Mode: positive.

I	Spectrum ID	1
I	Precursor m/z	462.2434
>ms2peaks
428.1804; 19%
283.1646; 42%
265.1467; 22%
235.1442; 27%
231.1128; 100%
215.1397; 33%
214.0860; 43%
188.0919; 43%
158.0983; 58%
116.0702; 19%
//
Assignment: No confident match or formula. Observed at 2.0 min.

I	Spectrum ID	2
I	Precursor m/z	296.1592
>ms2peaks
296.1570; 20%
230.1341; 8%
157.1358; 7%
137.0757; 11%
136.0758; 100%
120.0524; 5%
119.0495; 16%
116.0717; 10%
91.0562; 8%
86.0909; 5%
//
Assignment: No confident match or formula. Observed at 2.0 min.

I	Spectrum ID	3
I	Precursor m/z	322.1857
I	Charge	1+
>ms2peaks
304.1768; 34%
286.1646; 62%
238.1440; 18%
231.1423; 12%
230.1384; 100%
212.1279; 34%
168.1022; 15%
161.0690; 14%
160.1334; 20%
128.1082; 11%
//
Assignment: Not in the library, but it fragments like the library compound (CC(C)(C)C(N)C(=O)OCC(=O)C(O)C(O)C(O)CO) offset by +28.0313 = +C2H4. Likely C14H27NO7, observed as [M+H]+. Treat the relationship as a lead only. Observed at 2.4 min.
Peaks: 304.1768 = C14H26NO6+; 286.1646 = C14H24NO5+; 238.1440 = C13H20NO3+; 230.1384 = C11H20NO4+; 212.1279 = C11H18NO3+; 168.1022 = C9H14NO2+; 160.1334 = C8H18NO2+

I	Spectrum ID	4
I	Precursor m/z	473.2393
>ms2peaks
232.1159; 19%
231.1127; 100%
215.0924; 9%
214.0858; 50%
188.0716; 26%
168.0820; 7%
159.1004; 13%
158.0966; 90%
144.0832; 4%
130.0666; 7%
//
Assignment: Not annotated. Observed at 2.5 min.

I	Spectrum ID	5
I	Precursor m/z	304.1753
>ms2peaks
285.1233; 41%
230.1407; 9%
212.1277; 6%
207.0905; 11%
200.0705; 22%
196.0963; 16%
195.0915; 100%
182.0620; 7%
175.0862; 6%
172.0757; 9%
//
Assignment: No confident match or formula. Observed at 2.5 min.

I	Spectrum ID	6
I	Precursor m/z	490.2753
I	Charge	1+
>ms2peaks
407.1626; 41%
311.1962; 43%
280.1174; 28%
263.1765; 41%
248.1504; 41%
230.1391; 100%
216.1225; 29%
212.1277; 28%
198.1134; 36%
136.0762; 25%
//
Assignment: Likely formula C22H39N3O9 ([M+H]+, ion C22H40N3O9+). Class: Carboxylic acids and derivatives. Confidence 0.96. Observed at 2.7 min.
Peaks: 311.1962 = C16H27N2O4+; 263.1765 = C15H23N2O2+; 248.1504 = C11H22NO5+; 230.1391 = C11H20NO4+; 216.1225 = C10H18NO4+; 212.1277 = C11H18NO3+; 198.1134 = C10H16NO3+; 136.0762 = C8H10NO+
Structure candidates for C22H39N3O9 [M+H]+, most likely first: 10% CC(C)CC(NCC(=O)C(O)C(O)C(O)CO)C(=O)NC(C(=O)N1CCCC1C(=O)O)C(C)C (in silico); 5% CCC(C)C(NCC(=O)C(O)C(O)C(O)CO)C(=O)NC(C(=O)N1CCCC1C(=O)O)C(C)C (in silico); 85% other

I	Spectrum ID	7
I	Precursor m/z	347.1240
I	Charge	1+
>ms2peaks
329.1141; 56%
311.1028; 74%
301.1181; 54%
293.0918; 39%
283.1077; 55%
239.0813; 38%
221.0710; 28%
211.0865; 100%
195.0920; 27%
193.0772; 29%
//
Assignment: Likely formula C17H18N2O6 ([M+H]+, ion C17H19N2O6+). Confidence 0.99. Observed at 2.7 min.
Peaks: 329.1141 = C17H17N2O5+; 311.1028 = C17H15N2O4+; 301.1181 = C16H17N2O4+; 293.0918 = C17H13N2O3+; 283.1077 = C16H15N2O3+; 239.0813 = C14H11N2O2+; 221.0710 = C14H9N2O+; 211.0865 = C13H11N2O+; 195.0920 = C13H11N2+; 193.0772 = C13H9N2+
Structure candidates for C17H18N2O6 [M+H]+, most likely first: 14% O=C(O)c1cc2c([nH]c3ccccc32)c(C(O)CC(O)C(O)CO)n1 (in silico); 86% other

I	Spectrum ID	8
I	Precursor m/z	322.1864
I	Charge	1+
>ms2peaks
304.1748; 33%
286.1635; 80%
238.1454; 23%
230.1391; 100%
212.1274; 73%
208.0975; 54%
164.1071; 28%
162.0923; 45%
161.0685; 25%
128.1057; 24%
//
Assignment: Likely formula C14H27NO7 ([M+H]+, ion C14H28NO7+). Class: Carboxylic acids and derivatives. Confidence 0.94. Observed at 2.8 min.
Peaks: 304.1748 = C14H26NO6+; 230.1391 = C11H20NO4+; 212.1274 = C11H18NO3+; 208.0975 = C11H14NO3+; 164.1071 = C10H14NO+; 162.0923 = C10H12NO+
Structure candidates for C14H27NO7 [M+H]+, most likely first: 10% CCOC(=O)C(CC(C)C)NCC(=O)C(O)C(O)C(O)CO (in silico); 90% other

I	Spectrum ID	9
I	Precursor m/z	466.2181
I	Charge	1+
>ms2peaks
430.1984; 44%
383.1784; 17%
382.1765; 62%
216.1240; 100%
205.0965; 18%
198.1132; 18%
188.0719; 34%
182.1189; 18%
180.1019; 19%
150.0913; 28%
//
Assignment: Likely formula C22H31N3O8 ([M+H]+, ion C22H32N3O8+). Class: Carboxylic acids and derivatives. Confidence 0.95. Observed at 2.9 min.
Peaks: 430.1984 = C22H28N3O6+; 382.1765 = C21H24N3O4+; 216.1240 = C10H18NO4+; 198.1132 = C10H16NO3+; 180.1019 = C10H14NO2+; 150.0913 = C9H12NO+
Structure candidates for C22H31N3O8 [M+H]+, most likely first: 12% CC(C)C(NCC(=O)C(O)C(O)C(O)CO)C(=O)NC(Cc1c[nH]c2ccccc12)C(=O)O (in silico); 7% CC(C)C(NCC1(O)OC(CO)C(O)C1O)C(=O)NC(Cc1c[nH]c2ccccc12)C(=O)O (in silico); 81% other

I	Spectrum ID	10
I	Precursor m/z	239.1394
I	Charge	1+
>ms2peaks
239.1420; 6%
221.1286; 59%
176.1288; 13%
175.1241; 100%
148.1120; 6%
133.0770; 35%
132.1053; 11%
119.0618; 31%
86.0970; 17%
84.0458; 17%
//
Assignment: Likely formula C12H18N2O3 ([M+H]+, ion C12H19N2O3+). Class: Carboxylic acids and derivatives. Confidence 0.94. Observed at 2.9 min.
Peaks: 239.1420 = C12H19N2O3+ precursor; 221.1286 = C12H17N2O2+; 175.1241 = C11H15N2+; 148.1120 = C10H14N+; 133.0770 = C8H9N2+; 86.0970 = C5H12N+

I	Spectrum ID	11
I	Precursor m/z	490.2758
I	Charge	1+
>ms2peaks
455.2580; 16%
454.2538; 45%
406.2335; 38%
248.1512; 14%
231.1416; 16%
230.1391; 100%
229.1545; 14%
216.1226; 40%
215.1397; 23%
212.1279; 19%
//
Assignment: Likely formula C22H39N3O9 ([M+H]+, ion C22H40N3O9+). Class: Carboxylic acids and derivatives. Confidence 0.93. Observed at 3.1 min.
Peaks: 454.2538 = C22H36N3O7+; 406.2335 = C21H32N3O5+; 248.1512 = C14H20N2O2+•; 230.1391 = C11H20NO4+; 229.1545 = C11H21N2O3+; 216.1226 = C10H18NO4+; 215.1397 = C10H19N2O3+; 212.1279 = C11H18NO3+

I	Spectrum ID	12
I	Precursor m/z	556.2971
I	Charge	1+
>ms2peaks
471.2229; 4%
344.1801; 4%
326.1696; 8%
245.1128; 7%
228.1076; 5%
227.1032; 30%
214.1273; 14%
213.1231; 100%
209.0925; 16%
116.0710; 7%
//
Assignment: Likely formula C25H41N5O9 ([M+H]+, ion C25H42N5O9+). Confidence 0.96. Observed at 3.1 min.
Peaks: 245.1128 = C10H17N2O5+; 227.1032 = C10H15N2O4+; 213.1231 = C10H17N2O3+; 209.0925 = C10H13N2O3+; 116.0710 = C5H10NO2+
Structure candidates for C25H41N5O9 [M+H]+, most likely first: 21% CC(=O)NC(C(=O)NC(C(=O)NC(C(=O)N1CCCC1C(=O)N1CCCC1C(=O)O)C(C)C)C(C)O)C(C)O (in silico); 79% other

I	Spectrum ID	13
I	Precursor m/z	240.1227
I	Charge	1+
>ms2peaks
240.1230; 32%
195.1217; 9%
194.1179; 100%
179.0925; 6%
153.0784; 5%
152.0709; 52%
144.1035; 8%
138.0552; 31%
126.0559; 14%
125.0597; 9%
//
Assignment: Likely formula C12H17NO4 ([M+H]+, ion C12H18NO4+). Class: Carboxylic acids and derivatives. Confidence 0.94. Observed at 3.1 min.
Peaks: 240.1230 = C12H18NO4+ precursor; 194.1179 = C11H16NO2+; 152.0709 = C8H10NO2+; 138.0552 = C7H8NO2+; 126.0559 = C6H8NO2+; 125.0597 = C7H9O2+
Structure candidates for C12H17NO4 [M+H]+, most likely first: 14% Cc1c(O)c(=O)ccn1C(CC(C)C)C(=O)O; 10% Cc1cc(O)cc(=O)n1C(CC(C)C)C(=O)O; 4% CCC(C)C(C(=O)O)n1ccc(=O)c(O)c1C; 72% other

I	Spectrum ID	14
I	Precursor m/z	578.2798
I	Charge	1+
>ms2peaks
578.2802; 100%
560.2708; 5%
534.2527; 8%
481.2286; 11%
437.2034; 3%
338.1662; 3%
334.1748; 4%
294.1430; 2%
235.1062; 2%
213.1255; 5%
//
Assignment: Likely formula C25H41N5O9 ([M+Na]+, ion C25H41N5NaO9+). Confidence 0.90. Observed at 3.1 min.
Peaks: 578.2802 = C25H41N5NaO9+ precursor; 560.2708 = C25H39N5NaO8+; 534.2527 = C23H37N5NaO8+; 334.1748 = C15H25N3NaO4+; 294.1430 = C12H21N3NaO4+; 235.1062 = C10H16N2NaO3+; 213.1255 = C13H18NaO+

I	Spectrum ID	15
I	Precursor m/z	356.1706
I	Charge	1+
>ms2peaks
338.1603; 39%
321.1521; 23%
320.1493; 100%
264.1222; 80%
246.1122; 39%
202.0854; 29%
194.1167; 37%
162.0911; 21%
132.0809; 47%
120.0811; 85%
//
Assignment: Likely formula C17H25NO7 ([M+H]+, ion C17H26NO7+). Class: Carboxylic acids and derivatives. Confidence 0.98. Observed at 3.2 min.
Peaks: 338.1603 = C17H24NO6+; 320.1493 = C17H22NO5+; 246.1122 = C14H16NO3+; 162.0911 = C10H12NO+; 132.0809 = C9H10N+; 120.0811 = C8H10N+

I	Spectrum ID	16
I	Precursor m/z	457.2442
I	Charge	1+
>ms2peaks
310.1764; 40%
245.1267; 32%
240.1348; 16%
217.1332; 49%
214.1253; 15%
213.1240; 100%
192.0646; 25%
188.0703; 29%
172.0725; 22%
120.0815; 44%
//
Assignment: Likely formula C24H32N4O5 ([M+H]+, ion C24H33N4O5+). Class: Polypeptides. Confidence 0.96. Observed at 3.2 min.
Peaks: 310.1764 = C15H24N3O4+; 240.1348 = C11H18N3O3+; 217.1332 = C13H17N2O+; 213.1240 = C10H17N2O3+; 192.0646 = C8H8N4O2+•; 188.0703 = C11H10NO2+; 172.0725 = C6H10N3O3+; 120.0815 = C8H10N+
Structure candidates for C24H32N4O5 [M+H]+, most likely first: 22% NC(Cc1ccccc1)C(=O)N1CCCC1C(=O)N1CCCC1C(=O)N1CCCC1C(=O)O (in silico); 78% other

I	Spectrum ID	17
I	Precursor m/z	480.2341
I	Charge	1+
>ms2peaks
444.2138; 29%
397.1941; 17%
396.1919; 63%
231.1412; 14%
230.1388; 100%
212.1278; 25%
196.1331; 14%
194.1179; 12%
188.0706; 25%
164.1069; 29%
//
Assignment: Likely formula C23H33N3O8 ([M+H]+, ion C23H34N3O8+). Confidence 0.93. Observed at 3.4 min.
Peaks: 444.2138 = C23H30N3O6+; 396.1919 = C22H26N3O4+; 230.1388 = C11H20NO4+; 212.1278 = C11H18NO3+; 196.1331 = C11H18NO2+; 194.1179 = C11H16NO2+; 188.0706 = C11H10NO2+; 164.1069 = C10H14NO+
Structure candidates for C23H33N3O8 [M+H]+, most likely first: 15% CC(C)CC(NCC(=O)C(O)C(O)C(O)CO)C(=O)NC(Cc1c[nH]c2ccccc12)C(=O)O (in silico); 4% CCC(C)C(NCC(=O)C(O)C(O)C(O)CO)C(=O)NC(Cc1c[nH]c2ccccc12)C(=O)O (in silico); 81% other

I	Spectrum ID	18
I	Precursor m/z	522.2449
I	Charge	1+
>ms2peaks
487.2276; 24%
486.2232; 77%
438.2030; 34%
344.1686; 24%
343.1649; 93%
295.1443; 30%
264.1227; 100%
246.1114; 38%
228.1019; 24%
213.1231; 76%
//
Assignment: Likely formula C25H35N3O9 ([M+H]+, ion C25H36N3O9+). Class: Carboxylic acids and derivatives. Confidence 0.93. Observed at 3.4 min.
Peaks: 486.2232 = C25H32N3O7+; 438.2030 = C24H28N3O5+; 343.1649 = C19H23N2O4+; 295.1443 = C18H19N2O2+; 264.1227 = C14H18NO4+; 228.1019 = C14H14NO2+; 213.1231 = C10H17N2O3+
Structure candidates for C25H35N3O9 [M+H]+, most likely first: 14% O=C(CNC(Cc1ccccc1)C(=O)N1CCCC1C(=O)N1CCCC1C(=O)O)C(O)C(O)C(O)CO (in silico); 4% O=C(O)C1CCCN1C(=O)C1CCCN1C(=O)C(Cc1ccccc1)NCC1(O)OC(CO)C(O)C1O (in silico); 82% other

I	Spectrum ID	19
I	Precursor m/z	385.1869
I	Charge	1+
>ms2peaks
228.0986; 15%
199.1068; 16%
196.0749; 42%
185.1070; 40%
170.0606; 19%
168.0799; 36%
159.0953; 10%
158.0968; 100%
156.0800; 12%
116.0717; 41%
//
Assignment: Likely formula C20H24N4O4 ([M+H]+, ion C20H25N4O4+). Class: Carboxylic acids and derivatives. Confidence 0.98. Observed at 3.4 min.
Peaks: 228.0986 = C9H14N3O4+; 196.0749 = C11H8N4+•; 185.1070 = C12H13N2+; 170.0606 = C11H8NO+; 158.0968 = C11H12N+; 116.0717 = C5H10NO2+
Structure candidates for C20H24N4O4 [M+H]+, most likely first: 15% CC1NC(C(=O)NCC(=O)N2CCCC2C(=O)O)Cc2c1[nH]c1ccccc21 (in silico); 85% other

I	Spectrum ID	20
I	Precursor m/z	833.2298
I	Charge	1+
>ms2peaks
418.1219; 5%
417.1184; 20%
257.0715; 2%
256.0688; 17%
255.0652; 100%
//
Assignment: Ion formula C42H41O18+; adduct and structure open. Confidence 0.96. Observed at 3.5 min.
Peaks: 417.1184 = C21H21O9+; 255.0652 = C15H11O4+
Structure candidates for C21H20O9 [2M+H]+, most likely first: 30% Daidzin, O=c1c(-c2ccc(O)cc2)coc2cc(OC3OC(CO)C(O)C(O)C3O)ccc12; 11% O=c1cc(-c2ccccc2)oc2cc(OC3OC(CO)C(O)C(O)C3O)cc(O)c12; 3% Toringin, O=c1cc(-c2ccccc2)oc2cc(O)cc(OC3OC(CO)C(O)C(O)C3O)c12; 3% O=c1cc(-c2ccc(OC3OC(CO)C(O)C(O)C3O)c(O)c2)oc2ccccc12; 53% other

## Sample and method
Source given for the study: food metagenome
Instrument: maXis
Study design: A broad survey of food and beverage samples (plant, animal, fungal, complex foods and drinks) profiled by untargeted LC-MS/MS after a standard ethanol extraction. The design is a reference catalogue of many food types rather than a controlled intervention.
Sample: material: Miso_fermented_soybean_paste; setting: solid material, frozen; food category: food_source_plant; extract: ethanol-water (19:1); method: C18 reverse phase UHPLC, ESI positive, Bruker maXis impact HD
Dataset: GFOP - Food - Beverage - Data set 1
MassIVE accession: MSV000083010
